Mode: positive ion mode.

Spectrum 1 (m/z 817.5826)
intense, 40-100% at m/z 355.2641 [C24H35O2+], 373.2745 [C24H37O3+].
moderate, 10-40% at m/z 337.2536 [C24H33O+], 356.2675, 374.2779, 391.2848 [C24H39O4+].
faint, 0-10% at m/z 159.1176 [C12H15+], 161.1331, 173.1333, 319.2430, 338.2568, 343.2641, 357.2701, 375.2806, 392.2885.
Call: Ion formula C48H81O10+; adduct and structure open. Likely class: Steroids and steroid derivatives. (p = 1.00). Elutes at 5.1 min.
Ranked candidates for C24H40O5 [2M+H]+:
- cholic acid, CC(CCC(=O)O)C1CCC2C3C(O)CC4CC(O)CCC4(C)C3CC(O)C12C (30%)
- other (70%)

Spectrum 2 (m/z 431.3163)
intense, 40-100% at m/z 95.0859 [C7H11+], 119.0859 [C9H11+], 121.1039, 131.0862 [C10H11+], 133.1015 [C10H13+], 135.1183 [C10H15+], 137.0961, 145.1026 [C11H13+], 147.1177 [C11H15+], 159.1179 [C12H15+], 161.1324 [C12H17+], 187.1464, 213.1631, 253.1935, 255.2132 [C19H27+], 355.2618, 413.3071 [C27H41O3+ loss of H2O], 429.2625.
Call: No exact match. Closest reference: 1beta,3alpha,7alpha-Trihydroxy-5beta-cholan-24-oic Acid, CC(CCC(=O)O)C1CCC2C3C(O)CC4CC(O)CC(O)C4(C)C3CCC12C ([M+H-2H2O]+ 373.2737), shifted by +58.0419 (+C3H6O). That gives C27H43O4+. The link is tentative. Elutes at 5.1 min.

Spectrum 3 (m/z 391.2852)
intense, 40-100% at m/z 159.1174 [C12H15+], 355.2635 [C24H35O2+ loss of 2 H2O].
moderate, 10-40% at m/z 105.0706 [C8H9+], 107.0865 [C8H11+], 119.0858 [C9H11+], 131.0859 [C10H11+], 133.1018 [C10H13+], 135.1173 [C10H15+], 145.1017 [C11H13+], 147.1174 [C11H15+], 161.1331 [C12H17+], 173.1331 [C13H17+], 185.1335 [C14H17+], 199.1487 [C15H19+], 213.1643 [C16H21+], 337.2527 [C24H33O+ loss of 3 H2O], 356.2672, 373.2742 [C24H37O3+ loss of H2O].
Call: Ion formula C24H39O4+; adduct and structure open. Likely class: Steroids and steroid derivatives. (p = 1.00). Elutes at 5.1 min.

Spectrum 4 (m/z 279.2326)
intense, 40-100% at m/z 81.0712 [C6H9+], 95.0864 [C7H11+].
moderate, 10-40% at m/z 67.0552 [C5H7+], 93.0713 [C7H9+], 97.0662 [C6H9O+], 105.0712 [C8H9+], 107.0865 [C8H11+], 109.1019 [C8H13+], 121.1022 [C9H13+], 131.0848, 133.1020 [C10H13+], 135.1173 [C10H15+], 137.1337 [C10H17+], 145.1012 [C11H13+], 147.1165 [C11H15+], 149.0949, 149.1348, 173.1327.
Call: Ion formula C18H31O2+; adduct and structure open. (p = 1.00). Elutes at 5.1 min.

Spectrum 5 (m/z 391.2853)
intense, 40-100% at m/z 159.1175 [C12H15+], 355.2637 [C24H35O2+ loss of 2 H2O].
moderate, 10-40% at m/z 105.0708 [C8H9+], 107.0862 [C8H11+], 119.0862 [C9H11+], 121.1019 [C9H13+], 131.0864 [C10H11+], 133.1020 [C10H13+], 135.1174 [C10H15+], 145.1018 [C11H13+], 147.1176 [C11H15+], 161.1330 [C12H17+], 173.1331 [C13H17+], 185.1333 [C14H17+], 199.1489 [C15H19+], 213.1644 [C16H21+], 337.2533 [C24H33O+ loss of 3 H2O], 356.2674.
Call: Ion formula C24H39O4+; adduct and structure open. Likely class: Steroids and steroid derivatives. (p = 1.00). Elutes at 5.1 min.

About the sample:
Species: Mus musculus
MS platform: maXis
Preparation in this study: Fecal samples extracted with methanol; C18 reversed-phase UHPLC, Bruker maXis Impact, positive polarity LC-MS/MS.
Run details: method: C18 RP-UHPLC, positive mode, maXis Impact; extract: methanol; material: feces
Dataset: SEED Mouse Fecal
